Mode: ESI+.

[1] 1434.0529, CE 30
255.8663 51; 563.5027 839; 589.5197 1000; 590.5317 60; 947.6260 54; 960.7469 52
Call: No annotation. Observed at 13.1 min.

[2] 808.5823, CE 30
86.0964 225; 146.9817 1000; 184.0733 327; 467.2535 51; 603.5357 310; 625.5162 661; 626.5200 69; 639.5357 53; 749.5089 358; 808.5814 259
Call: Tentative: PC 36:2 (C44H84NO8P, [M+Na]+). Observed at 13.1 min.
Annotated peaks: 808.5814 = precursor; 749.5089 = C41H75NaO8P+; 467.2535 = C23H41NaO6P+; 146.9817 = C2H5NaO4P+; 86.0964 = C5H12N+

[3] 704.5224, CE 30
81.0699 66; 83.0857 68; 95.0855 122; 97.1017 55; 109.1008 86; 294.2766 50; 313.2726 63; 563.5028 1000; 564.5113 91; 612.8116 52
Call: Level 3: PE 33:1 | C38H74NO8P | [M+H]+. Observed at 13.2 min.
Annotated peaks: 564.5113 = C32H71NO4P+; 563.5028 = C36H67O4+; 313.2726 = C19H37O3+; 109.1008 = C8H13+; 97.1017 = C7H13+; 95.0855 = C7H11+; 83.0857 = C6H11+; 81.0699 = C6H9+

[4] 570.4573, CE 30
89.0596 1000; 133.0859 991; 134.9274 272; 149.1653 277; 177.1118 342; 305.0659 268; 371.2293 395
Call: C29H64NO9+; most likely C29H60O9 as [M+NH4]+. No structure assigned. Class: Organooxygen compounds. Observed at 13.1 min.
Ranked candidates for C29H60O9 [M+NH4]+: CCCCCCCCCCCC(C)OCCOCCOCCOCCOCCOCCOCCOCCO: 26%; CCCCCCCCCCCCCOCCOCCOCCOCCOCCOCCOCCOCCO: 14%; CCCCCCCCCCC(CC)OCCOCCOCCOCCOCCOCCOCCOCCO (in silico): 4%; CCCCCCC(CCCCCC)OCCOCCOCCOCCOCCOCCOCCOCCO (in silico): 3%; other: 53%
Annotated peaks: 177.1118 = C8H17O4+; 133.0859 = C6H13O3+; 89.0596 = C4H9O2+

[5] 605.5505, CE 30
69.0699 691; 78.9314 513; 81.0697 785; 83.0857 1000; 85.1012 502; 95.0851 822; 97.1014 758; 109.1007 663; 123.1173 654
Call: The ion is C39H73O4+. Class: Glycerolipids. Observed at 13.2 min.
Annotated peaks: 123.1173 = C9H15+; 109.1007 = C8H13+; 97.1014 = C7H13+; 95.0851 = C7H11+; 85.1012 = C6H13+; 83.0857 = C6H11+; 81.0697 = C6H9+; 69.0699 = C5H9+

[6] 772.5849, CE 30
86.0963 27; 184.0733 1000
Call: C43H83NO8P+; most likely C43H82NO8P as [M+H]+. No structure assigned. Observed at 13.1 min.
Annotated peaks: 184.0733 = C5H15NO4P+

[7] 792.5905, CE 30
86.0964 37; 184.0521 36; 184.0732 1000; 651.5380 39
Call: ether phosphatidylcholine; PC O-38:6; C46H82NO7P; [M+H]+. Observed at 13.1 min.
Annotated peaks: 184.0732 = C5H15NO4P+

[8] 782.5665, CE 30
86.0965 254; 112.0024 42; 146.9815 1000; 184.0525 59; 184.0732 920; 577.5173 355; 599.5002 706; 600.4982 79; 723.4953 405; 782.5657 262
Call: The ion is C42H82NNaO8P+. Class: Glycerophospholipids. Observed at 13.2 min.
Annotated peaks: 782.5657 = precursor; 599.5002 = C37H68NaO4+; 146.9815 = C2H5NaO4P+; 112.0024 = C4H2NO3+; 86.0965 = C5H12N+

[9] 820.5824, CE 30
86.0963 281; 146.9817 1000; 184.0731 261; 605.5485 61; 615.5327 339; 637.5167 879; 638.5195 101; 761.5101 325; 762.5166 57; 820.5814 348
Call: Ion formula probably C45H84NNaO8P+. Observed at 13.1 min.
Annotated peaks: 820.5814 = precursor; 761.5101 = C42H75NaO8P+; 146.9817 = C2H5NaO4P+; 86.0963 = C5H12N+

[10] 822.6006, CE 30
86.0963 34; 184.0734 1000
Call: The ion is C47H85NO8P+. Observed at 13.2 min.
Annotated peaks: 184.0734 = C5H15NO4P+

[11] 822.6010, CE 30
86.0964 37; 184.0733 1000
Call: Ion formula probably C47H85NO8P+. Observed at 13.1 min.
Annotated peaks: 184.0733 = C5H15NO4P+

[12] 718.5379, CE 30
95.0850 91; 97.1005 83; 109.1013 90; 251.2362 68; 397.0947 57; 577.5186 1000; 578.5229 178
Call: Level 3: PE 34:1 | C39H76NO8P | [M+H]+. Observed at 13.1 min.
Annotated peaks: 577.5186 = C37H69O4+; 251.2362 = C17H31O+; 109.1013 = C8H13+; 97.1005 = C7H13+; 95.0850 = C7H11+

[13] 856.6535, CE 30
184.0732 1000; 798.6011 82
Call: No confident match or formula. Observed at 13.1 min.

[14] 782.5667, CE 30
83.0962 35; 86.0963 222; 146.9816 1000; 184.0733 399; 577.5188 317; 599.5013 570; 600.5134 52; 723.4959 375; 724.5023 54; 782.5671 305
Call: Lipid PC 34:1 (C42H82NO8P, [M+Na]+); chains and positions are not fixed. Observed at 13.1 min.
Annotated peaks: 782.5671 = precursor; 577.5188 = C37H69O4+; 146.9816 = C2H5NaO4P+; 86.0963 = C5H12N+

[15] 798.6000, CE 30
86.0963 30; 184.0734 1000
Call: Ion formula probably C45H85NO8P+. Observed at 13.2 min.
Annotated peaks: 184.0734 = C5H15NO4P+

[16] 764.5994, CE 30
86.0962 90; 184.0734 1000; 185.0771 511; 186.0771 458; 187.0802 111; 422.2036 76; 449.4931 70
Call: No confident match or formula. Observed at 13.1 min.

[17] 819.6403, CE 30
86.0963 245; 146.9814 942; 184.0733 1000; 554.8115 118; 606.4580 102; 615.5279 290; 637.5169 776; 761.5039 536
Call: Not annotated. Observed at 13.1 min.

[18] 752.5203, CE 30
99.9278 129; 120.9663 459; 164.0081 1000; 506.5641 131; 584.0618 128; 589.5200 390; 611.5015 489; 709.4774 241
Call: C40H76NNaO8P+; most likely C40H76NO8P as [M+Na]+. No structure assigned. Observed at 13.1 min.
Annotated peaks: 709.4774 = C38H71NaO8P+; 506.5641 = C35H72N+; 164.0081 = C2H8NNaO4P+

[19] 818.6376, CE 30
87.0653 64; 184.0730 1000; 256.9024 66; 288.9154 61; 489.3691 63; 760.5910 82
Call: Unassigned. Observed at 13.2 min.

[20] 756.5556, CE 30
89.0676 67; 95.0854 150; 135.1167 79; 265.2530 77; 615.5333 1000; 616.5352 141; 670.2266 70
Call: Fragments are those of a phosphatidylethanolamine. Mass fits PE 37:3, C42H78NO8P, as [M+H]+. Observed at 13.2 min.
Annotated peaks: 615.5333 = C40H71O4+; 265.2530 = C18H33O+; 135.1167 = C10H15+; 95.0854 = C7H11+

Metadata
Sample origin: Caenorhabditis elegans
Acquired on: Thermo Orbitrap ID-X Tribrid
Study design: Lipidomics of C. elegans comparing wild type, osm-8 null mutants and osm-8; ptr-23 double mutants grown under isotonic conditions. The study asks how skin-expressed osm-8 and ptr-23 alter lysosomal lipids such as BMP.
Sample metadata: medium: NGM plates with OP50, 51 mM NaCl; material: whole worms (day 1 adults); genotype: wild type; method: positive mode lipidomics, C18; time: day 1 adult
Project: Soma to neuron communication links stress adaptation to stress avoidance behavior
